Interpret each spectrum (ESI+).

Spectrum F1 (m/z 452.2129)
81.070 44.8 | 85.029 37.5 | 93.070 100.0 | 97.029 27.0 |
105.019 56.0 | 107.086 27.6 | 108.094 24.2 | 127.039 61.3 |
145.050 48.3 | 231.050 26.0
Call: Ion C19H34NO11+, likely [M+NH4]+ of C19H30O11; structure open. RT = 292 s.
Peak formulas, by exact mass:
81.070 C6H9+
85.029 C4H5O2+
93.070 C7H9+
97.029 C5H5O2+
105.019 C3H5O4+
107.086 C8H11+
127.039 C6H7O3+
145.050 C6H9O4+
231.050 C9H11O7+

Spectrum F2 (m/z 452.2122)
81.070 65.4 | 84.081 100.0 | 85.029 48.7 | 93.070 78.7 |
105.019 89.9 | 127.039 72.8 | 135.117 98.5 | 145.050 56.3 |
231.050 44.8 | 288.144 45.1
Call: The ion is C19H34NO11+. RT = 289 s.
Peak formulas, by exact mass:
81.070 C6H9+
85.029 C4H5O2+
93.070 C7H9+
105.019 C3H5O4+
127.039 C6H7O3+
135.117 C10H15+
145.050 C6H9O4+
231.050 C9H11O7+
288.144 C13H22NO6+

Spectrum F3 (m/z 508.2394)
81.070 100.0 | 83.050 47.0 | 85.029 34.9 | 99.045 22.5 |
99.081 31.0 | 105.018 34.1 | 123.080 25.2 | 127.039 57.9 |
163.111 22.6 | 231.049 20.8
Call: Ion C22H38NO12+, likely [M+NH4]+ of C22H34O12; structure open. RT = 286 s.
Peak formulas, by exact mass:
81.070 C6H9+
83.050 C5H7O+
85.029 C4H5O2+
99.045 C5H7O2+
99.081 C6H11O+
105.018 C3H5O4+
123.080 C8H11O+
127.039 C6H7O3+
163.111 C11H15O+
231.049 C9H11O7+

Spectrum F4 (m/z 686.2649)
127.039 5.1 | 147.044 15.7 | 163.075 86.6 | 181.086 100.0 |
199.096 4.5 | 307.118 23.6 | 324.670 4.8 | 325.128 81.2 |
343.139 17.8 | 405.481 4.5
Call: Ion C31H44NO16+, likely [M+NH4]+ of C31H40O16; structure open. RT = 292 s.
Peak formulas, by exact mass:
127.039 C6H7O3+
147.044 C9H7O2+
163.075 C10H11O2+
181.086 C10H13O3+
199.096 C10H15O4+
307.118 C16H19O6+
325.128 C16H21O7+
343.139 C16H23O8+

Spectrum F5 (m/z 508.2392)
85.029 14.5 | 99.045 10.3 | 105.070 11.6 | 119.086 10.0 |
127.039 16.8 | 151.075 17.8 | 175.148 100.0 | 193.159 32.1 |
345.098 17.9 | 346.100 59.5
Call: The ion is C22H38NO12+. RT = 273 s.
Peak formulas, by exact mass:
85.029 C4H5O2+
99.045 C5H7O2+
105.070 C8H9+
119.086 C9H11+
127.039 C6H7O3+
151.075 C9H11O2+
175.148 C13H19+
193.159 C13H21O+
346.100 C10H20NO12+

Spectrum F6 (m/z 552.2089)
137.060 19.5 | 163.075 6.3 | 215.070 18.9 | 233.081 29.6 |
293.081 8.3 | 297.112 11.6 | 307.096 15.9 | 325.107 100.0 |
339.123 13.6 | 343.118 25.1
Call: Ion C26H34NO12+, likely [M+NH4]+ of C26H30O12; structure open. RT = 295 s.
Peak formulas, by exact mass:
137.060 C8H9O2+
163.075 C10H11O2+
215.070 C13H11O3+
233.081 C13H13O4+
293.081 C18H13O4+
297.112 C18H17O4+
325.107 C19H17O5+
339.123 C20H19O5+
343.118 C19H19O6+
Possible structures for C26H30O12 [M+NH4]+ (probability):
0.06 COc1cc(C2Oc3c(OC)cc(C=CC(=O)OC4OC(CO)C(O)C(O)C4O)cc3C2CO)ccc1O (in silico)
0.04 Aegineoside, COc1cc(C2Oc3c(OC)cc(C=CC(=O)O)cc3C2CO)ccc1OC1OC(CO)C(O)C(O)C1O
0.90 something else

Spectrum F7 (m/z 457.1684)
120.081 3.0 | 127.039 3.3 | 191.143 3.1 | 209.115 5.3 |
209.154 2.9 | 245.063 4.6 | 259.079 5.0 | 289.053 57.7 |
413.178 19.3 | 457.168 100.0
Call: Ion C19H30NaO11+, likely [M+Na]+ of C19H30O11; structure open. RT = 274 s.
Peak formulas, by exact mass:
127.039 C6H7O3+
191.143 C13H19O+
209.115 C10H18NaO3+
209.154 C13H21O2+
245.063 C8H14NaO7+
259.079 C9H16NaO7+
289.053 C9H14NaO9+
413.178 C18H30NaO9+
457.168 precursor

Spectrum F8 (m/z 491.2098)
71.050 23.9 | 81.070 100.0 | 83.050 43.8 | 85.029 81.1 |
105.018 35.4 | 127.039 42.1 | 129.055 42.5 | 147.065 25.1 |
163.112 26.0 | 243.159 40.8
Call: The ion is C22H35O12+. RT = 290 s.
Peak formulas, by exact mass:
71.050 C4H7O+
81.070 C6H9+
83.050 C5H7O+
85.029 C4H5O2+
105.018 C3H5O4+
127.039 C6H7O3+
129.055 C6H9O3+
147.065 C6H11O4+
163.112 C11H15O+
243.159 C13H23O4+

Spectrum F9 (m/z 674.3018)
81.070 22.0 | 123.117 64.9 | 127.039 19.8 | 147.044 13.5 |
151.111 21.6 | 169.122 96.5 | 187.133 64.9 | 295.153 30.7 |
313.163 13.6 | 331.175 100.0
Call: Ion C31H48NO15+, likely [M+NH4]+ of C31H44O15; structure open. RT = 291 s.
Peak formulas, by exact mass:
81.070 C6H9+
123.117 C9H15+
127.039 C6H7O3+
147.044 C9H7O2+
151.111 C10H15O+
169.122 C10H17O2+
187.133 C10H19O3+
295.153 C16H23O5+
313.163 C16H25O6+
331.175 C16H27O7+

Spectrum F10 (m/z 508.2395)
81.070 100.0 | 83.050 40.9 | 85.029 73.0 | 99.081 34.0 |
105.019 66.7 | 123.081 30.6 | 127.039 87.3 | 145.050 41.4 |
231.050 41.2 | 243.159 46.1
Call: Ion C22H38NO12+, likely [M+NH4]+ of C22H34O12; structure open. RT = 290 s.
Peak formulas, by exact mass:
81.070 C6H9+
83.050 C5H7O+
85.029 C4H5O2+
99.081 C6H11O+
105.019 C3H5O4+
123.081 C8H11O+
127.039 C6H7O3+
145.050 C6H9O4+
231.050 C9H11O7+
243.159 C13H23O4+

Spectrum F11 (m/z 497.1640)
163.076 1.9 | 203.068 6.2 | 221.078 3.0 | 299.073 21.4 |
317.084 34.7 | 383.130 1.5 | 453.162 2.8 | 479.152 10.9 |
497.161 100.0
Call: Ion C21H30NaO12+, likely [M+Na]+ of C21H30O12; structure open. RT = 293 s.
Peak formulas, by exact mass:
163.076 C10H11O2+
203.068 C10H12NaO3+
221.078 C10H14NaO4+
299.073 C11H16NaO8+
317.084 C11H18NaO9+
383.130 C16H24NaO9+
479.152 C21H28NaO11+
497.161 precursor

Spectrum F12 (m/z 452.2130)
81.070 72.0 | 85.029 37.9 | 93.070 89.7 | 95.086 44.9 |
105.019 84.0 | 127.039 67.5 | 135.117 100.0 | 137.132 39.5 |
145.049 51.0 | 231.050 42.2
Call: The ion is C19H34NO11+. RT = 288 s.
Peak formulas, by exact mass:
81.070 C6H9+
85.029 C4H5O2+
93.070 C7H9+
95.086 C7H11+
105.019 C3H5O4+
127.039 C6H7O3+
135.117 C10H15+
137.132 C10H17+
145.049 C6H9O4+
231.050 C9H11O7+

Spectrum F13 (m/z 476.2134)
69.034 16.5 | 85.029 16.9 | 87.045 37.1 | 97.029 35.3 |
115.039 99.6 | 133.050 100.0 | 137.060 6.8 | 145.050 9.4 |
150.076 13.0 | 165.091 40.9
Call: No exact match. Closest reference: a known compound, CC(C)=CCc1cc(OC2OC(COC3OCC(O)(CO)C3O)C(O)C(O)C2O)ccc1O ([M+NH4]+ 490.2283), shifted by -14.0157 (-CH2). (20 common, 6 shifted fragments) That gives C21H30O11 ([M+NH4]+). Likely change: one CH2 fewer (demethylated form or lower homolog). Treat the relationship as a lead only. RT = 292 s.
Peak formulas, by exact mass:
69.034 C4H5O+
85.029 C4H5O2+
87.045 C4H7O2+
97.029 C5H5O2+
115.039 C5H7O3+
133.050 C5H9O4+
145.050 C6H9O4+
150.076 C5H12NO4+
165.091 C10H13O2+

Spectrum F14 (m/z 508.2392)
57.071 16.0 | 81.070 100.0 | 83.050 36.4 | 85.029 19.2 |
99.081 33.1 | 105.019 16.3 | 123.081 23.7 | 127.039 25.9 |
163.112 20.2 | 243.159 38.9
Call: Ion C22H38NO12+, likely [M+NH4]+ of C22H34O12; structure open. RT = 291 s.
Peak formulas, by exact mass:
57.071 C4H9+
81.070 C6H9+
83.050 C5H7O+
85.029 C4H5O2+
99.081 C6H11O+
105.019 C3H5O4+
123.081 C8H11O+
127.039 C6H7O3+
163.112 C11H15O+
243.159 C13H23O4+

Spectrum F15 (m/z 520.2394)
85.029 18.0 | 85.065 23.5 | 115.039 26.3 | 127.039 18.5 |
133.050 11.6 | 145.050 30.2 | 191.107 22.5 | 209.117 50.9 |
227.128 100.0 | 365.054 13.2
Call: Ion C23H38NO12+, likely [M+NH4]+ of C23H34O12; structure open. RT = 282 s.
Peak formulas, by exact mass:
85.029 C4H5O2+
85.065 C5H9O+
115.039 C5H7O3+
127.039 C6H7O3+
133.050 C5H9O4+
145.050 C6H9O4+
191.107 C12H15O2+
209.117 C12H17O3+
227.128 C12H19O4+

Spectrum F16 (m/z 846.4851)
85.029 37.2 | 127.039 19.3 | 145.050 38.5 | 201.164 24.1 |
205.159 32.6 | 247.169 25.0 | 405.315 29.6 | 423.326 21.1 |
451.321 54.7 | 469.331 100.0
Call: Ion C42H72NO16+, likely [M+NH4]+ of C42H68O16; structure open. RT = 295 s.
Peak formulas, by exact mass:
85.029 C4H5O2+
127.039 C6H7O3+
145.050 C6H9O4+
201.164 C15H21+
205.159 C14H21O+
247.169 C16H23O2+
405.315 C29H41O+
423.326 C29H43O2+
451.321 C30H43O3+
469.331 C30H45O4+

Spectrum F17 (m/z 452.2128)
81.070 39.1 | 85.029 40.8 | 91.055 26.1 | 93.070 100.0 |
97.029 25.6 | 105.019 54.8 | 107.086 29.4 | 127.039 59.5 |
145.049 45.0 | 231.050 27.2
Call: Ion C19H34NO11+, likely [M+NH4]+ of C19H30O11; structure open. RT = 295 s.
Peak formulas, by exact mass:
81.070 C6H9+
85.029 C4H5O2+
91.055 C7H7+
93.070 C7H9+
97.029 C5H5O2+
105.019 C3H5O4+
107.086 C8H11+
127.039 C6H7O3+
145.049 C6H9O4+
231.050 C9H11O7+

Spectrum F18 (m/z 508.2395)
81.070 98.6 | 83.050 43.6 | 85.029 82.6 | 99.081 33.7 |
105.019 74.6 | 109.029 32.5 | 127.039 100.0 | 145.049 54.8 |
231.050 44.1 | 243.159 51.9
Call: Ion C22H38NO12+, likely [M+NH4]+ of C22H34O12; structure open. RT = 288 s.
Peak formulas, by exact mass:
81.070 C6H9+
83.050 C5H7O+
85.029 C4H5O2+
99.081 C6H11O+
105.019 C3H5O4+
109.029 C6H5O2+
127.039 C6H7O3+
145.049 C6H9O4+
231.050 C9H11O7+
243.159 C13H23O4+

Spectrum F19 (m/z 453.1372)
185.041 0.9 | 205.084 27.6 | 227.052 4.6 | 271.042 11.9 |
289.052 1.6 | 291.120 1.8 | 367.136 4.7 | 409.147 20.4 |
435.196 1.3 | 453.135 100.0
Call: Ion C19H26NaO11+, likely [M+Na]+ of C19H26O11; structure open. RT = 282 s.
Peak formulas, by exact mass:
205.084 C10H14NaO3+
227.052 C8H12NaO6+
271.042 C9H12NaO8+
289.052 C9H14NaO9+
291.120 C14H20NaO5+
367.136 C16H24NaO8+
409.147 C18H26NaO9+
453.135 precursor

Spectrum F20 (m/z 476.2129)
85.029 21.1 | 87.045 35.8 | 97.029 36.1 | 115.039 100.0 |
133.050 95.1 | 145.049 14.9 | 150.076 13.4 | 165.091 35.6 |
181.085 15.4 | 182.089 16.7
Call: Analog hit: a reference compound | CC(C)=CCc1cc(OC2OC(COC3OCC(O)(CO)C3O)C(O)C(O)C2O)ccc1O | [M+NH4]+ | delta -14.0157 | -CH2. 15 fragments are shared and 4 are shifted. Ion C21H34NO11+, neutral C21H30O11. The scaffold is a hypothesis. RT = 293 s.
Peak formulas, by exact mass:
85.029 C4H5O2+
87.045 C4H7O2+
97.029 C5H5O2+
115.039 C5H7O3+
133.050 C5H9O4+
145.049 C6H9O4+
150.076 C5H12NO4+
165.091 C10H13O2+

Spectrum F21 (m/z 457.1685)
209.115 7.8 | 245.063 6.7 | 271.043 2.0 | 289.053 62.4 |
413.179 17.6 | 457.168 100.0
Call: Ion C19H30NaO11+, likely [M+Na]+ of C19H30O11; structure open. RT = 273 s.
Peak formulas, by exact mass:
209.115 C10H18NaO3+
245.063 C8H14NaO7+
289.053 C9H14NaO9+
413.179 C18H30NaO9+
457.168 precursor

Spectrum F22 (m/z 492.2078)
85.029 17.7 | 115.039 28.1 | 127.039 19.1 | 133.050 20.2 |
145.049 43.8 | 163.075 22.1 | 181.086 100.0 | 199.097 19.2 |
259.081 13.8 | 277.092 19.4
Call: Ion C21H34NO12+, likely [M+NH4]+ of C21H30O12; structure open. RT = 294 s.
Peak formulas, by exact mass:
85.029 C4H5O2+
115.039 C5H7O3+
127.039 C6H7O3+
133.050 C5H9O4+
145.049 C6H9O4+
163.075 C10H11O2+
181.086 C10H13O3+
199.097 C10H15O4+
259.081 C11H15O7+
277.092 C11H17O8+
Possible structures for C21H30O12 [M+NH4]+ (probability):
0.05 C=CCc1cc(OC)c(O)c(OC2OC(COC3OCC(O)C(O)C3O)C(O)C(O)C2O)c1
0.04 C=CCc1cc(O)c(OC2OC(COC3OCC(O)C(O)C3O)C(O)C(O)C2O)c(OC)c1 (in silico)
0.03 C=CCc1cc(OC)c(OC2OC(COC3OCC(O)C(O)C3O)C(O)C(O)C2O)cc1O (in silico)
0.88 something else

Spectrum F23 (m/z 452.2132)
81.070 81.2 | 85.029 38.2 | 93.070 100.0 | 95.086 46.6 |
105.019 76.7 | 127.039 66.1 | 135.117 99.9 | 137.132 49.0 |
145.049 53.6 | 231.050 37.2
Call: Ion C19H34NO11+, likely [M+NH4]+ of C19H30O11; structure open. RT = 287 s.
Peak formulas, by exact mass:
81.070 C6H9+
85.029 C4H5O2+
93.070 C7H9+
95.086 C7H11+
105.019 C3H5O4+
127.039 C6H7O3+
135.117 C10H15+
137.132 C10H17+
145.049 C6H9O4+
231.050 C9H11O7+

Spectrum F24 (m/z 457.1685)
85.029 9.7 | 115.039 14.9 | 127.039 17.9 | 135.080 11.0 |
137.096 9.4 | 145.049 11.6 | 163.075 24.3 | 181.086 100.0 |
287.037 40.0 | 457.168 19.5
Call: Ion C19H30NaO11+, likely [M+Na]+ of C19H30O11; structure open. Another ion of the same compound would help confirm this. RT = 293 s.
Peak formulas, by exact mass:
85.029 C4H5O2+
115.039 C5H7O3+
127.039 C6H7O3+
135.080 C9H11O+
137.096 C9H13O+
145.049 C6H9O4+
163.075 C10H11O2+
181.086 C10H13O3+
287.037 C9H12NaO9+
457.168 precursor

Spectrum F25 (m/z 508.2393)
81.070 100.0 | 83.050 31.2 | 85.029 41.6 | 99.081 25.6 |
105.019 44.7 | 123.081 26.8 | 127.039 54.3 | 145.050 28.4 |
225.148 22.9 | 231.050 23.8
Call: Ion C22H38NO12+, likely [M+NH4]+ of C22H34O12; structure open. RT = 287 s.
Peak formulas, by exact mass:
81.070 C6H9+
83.050 C5H7O+
85.029 C4H5O2+
99.081 C6H11O+
105.019 C3H5O4+
123.081 C8H11O+
127.039 C6H7O3+
145.050 C6H9O4+
225.148 C13H21O3+
231.050 C9H11O7+

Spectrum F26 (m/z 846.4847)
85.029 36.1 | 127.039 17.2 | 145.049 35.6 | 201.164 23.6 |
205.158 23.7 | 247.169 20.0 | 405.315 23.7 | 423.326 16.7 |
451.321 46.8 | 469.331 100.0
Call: Ion C42H72NO16+, likely [M+NH4]+ of C42H68O16; structure open. RT = 296 s.
Peak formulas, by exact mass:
85.029 C4H5O2+
127.039 C6H7O3+
145.049 C6H9O4+
201.164 C15H21+
205.158 C14H21O+
247.169 C16H23O2+
405.315 C29H41O+
423.326 C29H43O2+
451.321 C30H43O3+
469.331 C30H45O4+

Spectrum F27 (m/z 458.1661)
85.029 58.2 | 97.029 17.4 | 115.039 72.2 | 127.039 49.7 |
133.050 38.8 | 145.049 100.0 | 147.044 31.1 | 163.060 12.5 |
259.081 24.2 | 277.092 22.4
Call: Ion C20H28NO11+, likely [M+NH4]+ of C20H24O11; structure open. RT = 283 s.
Peak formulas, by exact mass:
85.029 C4H5O2+
97.029 C5H5O2+
115.039 C5H7O3+
127.039 C6H7O3+
133.050 C5H9O4+
145.049 C6H9O4+
147.044 C9H7O2+
163.060 C6H11O5+
259.081 C11H15O7+
277.092 C11H17O8+

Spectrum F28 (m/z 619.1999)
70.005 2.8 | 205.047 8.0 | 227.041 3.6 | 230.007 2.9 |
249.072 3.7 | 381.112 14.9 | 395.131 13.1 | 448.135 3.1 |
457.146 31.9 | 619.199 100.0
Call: Ion C28H36NaO14+, likely [M+Na]+ of C28H36O14; structure open. Class: Lignan glycosides. RT = 276 s.
Peak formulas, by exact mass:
205.047 C9H10NaO4+
227.041 C6H11O9+
395.131 C17H24NaO9+
457.146 C22H26NaO9+
619.199 precursor
Possible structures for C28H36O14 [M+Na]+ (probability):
0.11 COc1cc(C=CC=O)cc(OC)c1OC(CO)C(O)c1cc(OC)c(OC2OC(CO)C(O)C(O)C2O)c(OC)c1 (in silico)
0.89 something else

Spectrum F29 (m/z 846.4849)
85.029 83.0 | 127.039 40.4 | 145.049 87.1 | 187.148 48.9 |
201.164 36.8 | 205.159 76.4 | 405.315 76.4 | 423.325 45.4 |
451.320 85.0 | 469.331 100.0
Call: Ion C42H72NO16+, likely [M+NH4]+ of C42H68O16; structure open. RT = 273 s.
Peak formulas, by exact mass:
85.029 C4H5O2+
127.039 C6H7O3+
145.049 C6H9O4+
187.148 C14H19+
201.164 C15H21+
205.159 C14H21O+
405.315 C29H41O+
423.325 C29H43O2+
451.320 C30H43O3+
469.331 C30H45O4+

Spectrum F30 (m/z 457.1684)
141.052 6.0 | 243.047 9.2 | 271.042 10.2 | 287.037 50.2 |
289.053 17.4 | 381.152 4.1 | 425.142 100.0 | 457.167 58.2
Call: Ion C19H30NaO11+, likely [M+Na]+ of C19H30O11; structure open. RT = 287 s.
Peak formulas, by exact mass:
141.052 C5H10NaO3+
243.047 C8H12NaO7+
271.042 C9H12NaO8+
287.037 C9H12NaO9+
289.053 C9H14NaO9+
381.152 C17H26NaO8+
425.142 C18H26NaO10+
457.167 precursor

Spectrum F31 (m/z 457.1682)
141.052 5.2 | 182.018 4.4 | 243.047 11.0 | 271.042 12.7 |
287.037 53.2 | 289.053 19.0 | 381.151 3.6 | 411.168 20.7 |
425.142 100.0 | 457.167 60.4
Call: Ion C19H30NaO11+, likely [M+Na]+ of C19H30O11; structure open. RT = 288 s.
Peak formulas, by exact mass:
141.052 C5H10NaO3+
243.047 C8H12NaO7+
271.042 C9H12NaO8+
287.037 C9H12NaO9+
289.053 C9H14NaO9+
425.142 C18H26NaO10+
457.167 precursor

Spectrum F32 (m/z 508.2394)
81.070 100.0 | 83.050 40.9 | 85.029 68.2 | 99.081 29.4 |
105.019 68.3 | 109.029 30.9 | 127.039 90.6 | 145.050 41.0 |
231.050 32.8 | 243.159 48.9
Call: Ion C22H38NO12+, likely [M+NH4]+ of C22H34O12; structure open. RT = 288 s.
Peak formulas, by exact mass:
81.070 C6H9+
83.050 C5H7O+
85.029 C4H5O2+
99.081 C6H11O+
105.019 C3H5O4+
109.029 C6H5O2+
127.039 C6H7O3+
145.050 C6H9O4+
231.050 C9H11O7+
243.159 C13H23O4+

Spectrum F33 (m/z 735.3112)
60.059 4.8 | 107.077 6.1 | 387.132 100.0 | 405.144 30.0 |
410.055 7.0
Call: Not annotated. RT = 280 s

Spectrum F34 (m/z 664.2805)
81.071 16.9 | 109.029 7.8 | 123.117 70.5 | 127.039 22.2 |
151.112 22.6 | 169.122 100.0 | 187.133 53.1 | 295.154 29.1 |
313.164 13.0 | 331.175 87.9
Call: Level 4: C29H42O16 | [M+NH4]+. RT = 289 s.
Peak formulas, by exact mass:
81.071 C6H9+
109.029 C6H5O2+
123.117 C9H15+
127.039 C6H7O3+
151.112 C10H15O+
169.122 C10H17O2+
187.133 C10H19O3+
295.154 C16H23O5+
313.164 C16H25O6+
331.175 C16H27O7+

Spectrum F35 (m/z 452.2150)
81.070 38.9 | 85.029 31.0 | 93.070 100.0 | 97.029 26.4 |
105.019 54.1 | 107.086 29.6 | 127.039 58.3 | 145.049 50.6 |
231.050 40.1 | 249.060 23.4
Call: Ion C19H34NO11+, likely [M+NH4]+ of C19H30O11; structure open. RT = 291 s.
Peak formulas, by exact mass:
81.070 C6H9+
85.029 C4H5O2+
93.070 C7H9+
97.029 C5H5O2+
105.019 C3H5O4+
107.086 C8H11+
127.039 C6H7O3+
145.049 C6H9O4+
231.050 C9H11O7+
249.060 C9H13O8+

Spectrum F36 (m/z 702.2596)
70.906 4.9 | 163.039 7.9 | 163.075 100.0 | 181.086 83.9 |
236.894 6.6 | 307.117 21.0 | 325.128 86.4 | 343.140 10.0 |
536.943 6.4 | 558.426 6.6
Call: Ion C31H44NO17+, likely [M+NH4]+ of C31H40O17; structure open. RT = 284 s.
Peak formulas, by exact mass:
163.039 C9H7O3+
163.075 C10H11O2+
181.086 C10H13O3+
307.117 C16H19O6+
325.128 C16H21O7+
343.140 C16H23O8+

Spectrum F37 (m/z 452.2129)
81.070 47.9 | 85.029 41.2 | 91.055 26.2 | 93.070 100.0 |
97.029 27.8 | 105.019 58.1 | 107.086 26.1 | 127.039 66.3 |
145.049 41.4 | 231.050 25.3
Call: Ion C19H34NO11+, likely [M+NH4]+ of C19H30O11; structure open. RT = 294 s.
Peak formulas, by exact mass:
81.070 C6H9+
85.029 C4H5O2+
91.055 C7H7+
93.070 C7H9+
97.029 C5H5O2+
105.019 C3H5O4+
107.086 C8H11+
127.039 C6H7O3+
145.049 C6H9O4+
231.050 C9H11O7+

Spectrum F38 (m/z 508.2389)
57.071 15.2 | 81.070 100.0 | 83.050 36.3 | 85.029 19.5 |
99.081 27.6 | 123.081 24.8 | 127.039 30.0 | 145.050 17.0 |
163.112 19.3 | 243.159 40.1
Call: Ion C22H38NO12+, likely [M+NH4]+ of C22H34O12; structure open. RT = 292 s.
Peak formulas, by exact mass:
57.071 C4H9+
81.070 C6H9+
83.050 C5H7O+
85.029 C4H5O2+
99.081 C6H11O+
123.081 C8H11O+
127.039 C6H7O3+
145.050 C6H9O4+
163.112 C11H15O+
243.159 C13H23O4+

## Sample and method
Organism: Nepeta x faassenii
Mass spectrometer: Orbitrap Fusion
This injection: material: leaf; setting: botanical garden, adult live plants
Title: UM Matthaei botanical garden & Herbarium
Keywords: Plant peptides
